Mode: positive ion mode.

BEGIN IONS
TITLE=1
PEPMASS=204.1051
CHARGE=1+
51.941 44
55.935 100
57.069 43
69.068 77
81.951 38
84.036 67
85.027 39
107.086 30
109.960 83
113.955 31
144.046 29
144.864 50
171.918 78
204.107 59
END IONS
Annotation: Not annotated. Eluted at 397 s.

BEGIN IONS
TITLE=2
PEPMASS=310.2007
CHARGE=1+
60.082 5 C3H10N+
79.054 5 C6H7+
81.070 11 C6H9+
85.029 100 C4H5O2+
93.070 8 C7H9+
121.102 6 C9H13+ (loss of C8H15NO4)
149.097 4 C10H13O+ (loss of C7H15NO3)
157.050 9 C7H9O4+ (loss of C10H19N)
251.126 6 C14H19O4+ (loss of C3H9N)
310.200 12 C17H28NO4+ precursor
END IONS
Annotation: Lipid: CAR 10:3 (C17H27NO4, [M+H]+). Double-bond position and branching are not determined. Eluted at 408 s.

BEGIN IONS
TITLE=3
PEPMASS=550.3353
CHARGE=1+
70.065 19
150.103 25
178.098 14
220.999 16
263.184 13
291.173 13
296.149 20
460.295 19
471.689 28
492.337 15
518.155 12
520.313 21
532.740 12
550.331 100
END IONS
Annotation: No confident match or formula. Eluted at 402 s.

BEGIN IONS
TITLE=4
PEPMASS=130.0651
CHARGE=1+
51.023 2 C4H3+ (loss of C5H5N)
55.935 2
56.943 18
57.070 2
59.930 1
65.941 1
71.929 2
72.937 4
77.039 28 C6H5+ (loss of C3H3N)
103.054 29 C8H7+ (loss of HCN)
128.050 6
130.065 100 C9H8N+ precursor
END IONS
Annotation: The ion is C9H8N+. Estimated probability 1.00. Eluted at 367 s.

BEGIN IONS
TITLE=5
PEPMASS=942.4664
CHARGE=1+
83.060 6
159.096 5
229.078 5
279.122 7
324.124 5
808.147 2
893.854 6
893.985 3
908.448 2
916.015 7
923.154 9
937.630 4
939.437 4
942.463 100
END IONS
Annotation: Unknown. Eluted at 377 s.

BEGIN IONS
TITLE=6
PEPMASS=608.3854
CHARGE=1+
45.034 28
87.044 12 C4H7O2+
89.060 88 C4H9O2+
133.085 100 C6H13O3+
175.096 8
177.111 49 C8H17O4+
221.138 16 C10H21O5+
265.164 14 C12H25O6+
309.189 5
353.216 6
547.323 6
591.356 88
592.362 12
608.385 33 C26H58NO14+ precursor
END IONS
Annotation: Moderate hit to HO-PEG13-OH, OCCOCCOCCOCCOCCOCCOCCOCCOCCOCCOCCOCCOCCO; C26H54O14 as [M+NH4]+. The formula is firmer than the structure. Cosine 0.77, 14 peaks. Eluted at 400 s.

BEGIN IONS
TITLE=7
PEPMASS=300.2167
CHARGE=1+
60.081 8 C3H10N+
85.029 100 C4H5O2+
97.102 6
99.042 11
111.115 7
139.111 5 C9H15O+ (loss of C7H15NO3)
144.100 5
164.871 12
180.867 8
181.866 6
226.870 6
241.142 7 C13H21O4+ (loss of C3H9N)
255.113 6
300.214 12 C16H30NO4+ precursor
END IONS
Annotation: Fragments are those of a acylcarnitine. Mass fits CAR 9:1, C16H29NO4, as [M+H]+. The chain is known only by its carbons and double bonds. Eluted at 419 s.

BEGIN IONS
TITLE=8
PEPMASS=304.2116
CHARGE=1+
55.054 7 C4H7+
60.081 35 C3H10N+
69.070 12 C5H9+
85.028 100 C4H5O2+
86.096 9 C5H12N+
110.069 13
125.092 8
130.064 10 C9H8N+ (loss of C6H22O5)
196.037 9
210.879 8
215.128 8 C11H19O4+ (loss of C4H11NO)
227.125 12
281.118 12
304.209 38 C15H30NO5+ precursor
END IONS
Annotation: [M+H]+ of CAR 8:0;O, C15H29NO5 (rule-based lipid annotation). Only the carbons, unsaturation and extra oxygens of the chain are known. Eluted at 361 s.

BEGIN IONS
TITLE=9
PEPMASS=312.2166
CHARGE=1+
60.081 9 C3H10N+
81.069 7 C6H9+
85.028 100 C4H5O2+
93.070 8 C7H9+
123.117 63 C9H15+ (loss of C8H15NO4)
144.100 4
151.109 7
239.082 5
253.142 19 C14H21O4+ (loss of C3H9N)
312.216 35 C17H30NO4+ precursor
END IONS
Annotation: [M+H]+ of CAR 10:2, C17H29NO4 (rule-based lipid annotation). Eluted at 409 s.

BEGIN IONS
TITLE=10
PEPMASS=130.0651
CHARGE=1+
56.943 13
60.939 1
72.937 2
77.039 21 C6H5+ (loss of C3H3N)
103.054 27 C8H7+ (loss of HCN)
128.049 6
130.065 100 C9H8N+ precursor
END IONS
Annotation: The ion is C9H8N+. Estimated probability 1.00. Eluted at 411 s.

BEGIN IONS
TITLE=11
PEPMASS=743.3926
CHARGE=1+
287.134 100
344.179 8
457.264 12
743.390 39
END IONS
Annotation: C32H55N8O12+; most likely C32H54N8O12 as [M+H]+. No structure assigned. Estimated probability 0.97. Eluted at 353 s.

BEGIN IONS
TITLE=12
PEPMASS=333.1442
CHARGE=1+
136.075 27 C8H10NO+ (loss of C9H11NO4)
148.075 20 C9H10NO+ (loss of C8H11NO4)
174.091 60 C11H12NO+ (loss of C6H9NO4)
188.071 26
190.084 20
191.081 100 C10H11N2O2+ (loss of C7H10O3)
215.117 40 C13H15N2O+ (loss of C4H6O4)
216.102 47 C13H14NO2+ (loss of C4H7NO3)
231.113 28 C13H15N2O2+ (loss of C4H6O3)
243.112 19 C14H15N2O2+ (loss of C3H6O3)
255.111 22 C12H17NO5+•
269.128 29 C16H17N2O2+ (loss of CH2O2 + H2O)
315.133 30 C17H19N2O4+ (loss of H2O)
333.142 32 C17H21N2O5+ precursor
END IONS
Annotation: C17H21N2O5+; most likely C17H20N2O5 as [M+H]+. No structure assigned. Estimated probability 0.87. Eluted at 427 s.

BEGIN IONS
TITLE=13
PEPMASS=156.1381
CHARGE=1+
43.054 22 C3H7+ (loss of C6H11NO)
55.055 20
57.070 100 C4H9+ (loss of C5H9NO)
58.065 42 C3H8N+ (loss of C6H10O)
69.070 59 C5H9+ (loss of C4H9NO)
71.086 33 C5H11+ (loss of C4H7NO)
83.049 25 C5H7O+ (loss of C4H11N)
86.096 57 C5H12N+ (loss of C4H6O)
96.937 20
97.064 25 C6H9O+ (loss of C3H9N)
100.075 25 C5H10NO+ (loss of C4H8)
111.116 23 C8H15+ (loss of CH3NO)
114.092 30 C6H12NO+ (loss of C3H6)
156.139 47 C9H18NO+ precursor
END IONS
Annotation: C9H18NO+; most likely C9H17NO as [M+H]+. No structure assigned. Estimated probability 0.94. Eluted at 360 s.

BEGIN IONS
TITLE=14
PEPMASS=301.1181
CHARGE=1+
210.091 5 C14H12NO+ (loss of C2H5NO3)
212.101 6
213.101 7 C13H13N2O+ (loss of C3H4O3)
226.072 11 C13H10N2O2+•
227.118 18 C14H15N2O+ (loss of C2H2O3)
238.086 5 C15H12NO2+ (loss of CH5NO2)
240.090 10
241.097 100 C14H13N2O2+ (loss of C2H4O2)
255.112 100 C15H15N2O2+ (loss of CH2O2)
256.115 5
283.107 45 C16H15N2O3+ (loss of H2O)
END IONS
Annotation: C16H17N2O4+; most likely C16H16N2O4 as [M+H]+. No structure assigned. Estimated probability 0.89. Eluted at 433 s.

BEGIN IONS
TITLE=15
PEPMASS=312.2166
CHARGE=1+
60.081 11 C3H10N+
67.054 4 C5H7+
85.028 100 C4H5O2+
109.101 12 C8H13+
123.115 5
253.143 8 C14H21O4+ (loss of C3H9N)
312.216 14 C17H30NO4+ precursor
END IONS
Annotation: [M+H]+ of CAR 10:2, C17H29NO4 (rule-based lipid annotation). Eluted at 438 s.

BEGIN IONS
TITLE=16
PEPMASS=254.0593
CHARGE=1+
65.038 7 C5H5+ (loss of C5H7N3O3S)
92.049 100 C6H6N+ (loss of C4H6N2O3S)
93.057 30 C6H7N+•
99.055 29 C4H7N2O+ (loss of C6H5NO2S)
107.059 11
108.044 86 C6H6NO+ (loss of C4H6N2O2S)
147.078 13 C8H9N3+•
156.011 93 C6H6NO2S+ (loss of C4H6N2O)
160.086 18 C9H10N3+ (loss of CH2O3S)
188.081 9 C10H10N3O+ (loss of H2O2S)
254.058 7 C10H12N3O3S+ precursor
END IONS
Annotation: C10H12N3O3S+; most likely C10H11N3O3S as [M+H]+. No structure assigned. Estimated probability 0.99. Eluted at 311 s.

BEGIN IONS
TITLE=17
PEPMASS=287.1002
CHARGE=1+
123.053 73 C4H8N2NaO+ (loss of C9H8O3)
124.037 15 C4H7NNaO2+ (loss of C9H9NO2)
139.032 3
151.048 33 C5H8N2NaO2+ (loss of C8H8O2)
152.032 47 C5H7NNaO3+ (loss of C8H9NO)
159.042 8 C8H8NaO2+ (loss of C5H8N2O2)
165.871 4
169.057 31 C5H10N2NaO3+ (loss of C8H6O)
196.898 3
242.080 13
269.086 6
270.074 35 C13H13NNaO4+ (loss of NH3)
270.116 4
287.099 100 C13H16N2NaO4+ precursor
END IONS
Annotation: C13H16N2O4, seen as [M+Na]+; assigned to Phenylacetylglutamine, NC(=O)CCC(NC(=O)Cc1ccccc1)C(=O)O. Likely class: Carboxylic acids and derivatives. Estimated probability 0.93. Eluted at 280 s.
Chance of each structure for C13H16N2O4 [M+Na]+: Phenylacetylglutamine, NC(=O)CCC(NC(=O)Cc1ccccc1)C(=O)O, p=93% | other, p=7%

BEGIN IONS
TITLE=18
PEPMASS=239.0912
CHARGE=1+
55.018 7 C3H3O+ (loss of C9H12O4)
91.054 5 C7H7+ (loss of C5H8O5)
105.070 4 C8H9+ (loss of C4H6O5)
147.080 6 C10H11O+ (loss of C2H4O4)
165.054 11 C9H9O3+ (loss of C3H6O2)
175.074 7 C11H11O2+ (loss of CH2O2 + H2O)
179.070 75 C10H11O3+ (loss of C2H4O2)
193.086 100 C11H13O3+ (loss of CH2O2)
221.079 4
END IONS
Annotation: C12H15O5+; most likely C12H14O5 as [M+H]+. No structure assigned. Estimated probability 0.80. Eluted at 389 s.
Chance of each structure for C12H14O5 [M+H]+: 3-carboxy-4-methyl-5-propylene-2-furanpropanoic acid, CC=Cc1oc(CCC(=O)O)c(C(=O)O)c1C, p=39% | 3,4-dimethyl-5-carboxyethyl-2-furanacrylic acid, Cc1c(C=CC(=O)O)oc(CCC(=O)O)c1C, p=5% | other, p=56%

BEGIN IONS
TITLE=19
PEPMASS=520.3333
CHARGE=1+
45.034 41
87.044 8 C4H7O2+
89.060 100 C4H9O2+
131.070 5 C6H11O3+
133.085 83 C6H13O3+
177.111 33 C8H17O4+
221.138 9 C10H21O5+
503.305 33 C22H47O12+ (loss of NH3)
504.306 4
END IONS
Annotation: C22H46O12, [M+NH4]+: undecaethylene glycol or an isomer (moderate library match). C(COCCOCCO)OCCOCCOCCOCCOCCOCCOCCOCCO. Eluted at 376 s.

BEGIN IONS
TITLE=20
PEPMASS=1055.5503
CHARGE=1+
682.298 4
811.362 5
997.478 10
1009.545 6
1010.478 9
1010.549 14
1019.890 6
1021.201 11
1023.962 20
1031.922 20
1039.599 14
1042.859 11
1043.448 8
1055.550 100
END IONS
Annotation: Unknown. Eluted at 408 s.

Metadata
Species: Homo sapiens
Acquired on: 6545 Q-TOF LC/MS
Dose: 5 uL injection
Method: reversed-phase LC
Dataset: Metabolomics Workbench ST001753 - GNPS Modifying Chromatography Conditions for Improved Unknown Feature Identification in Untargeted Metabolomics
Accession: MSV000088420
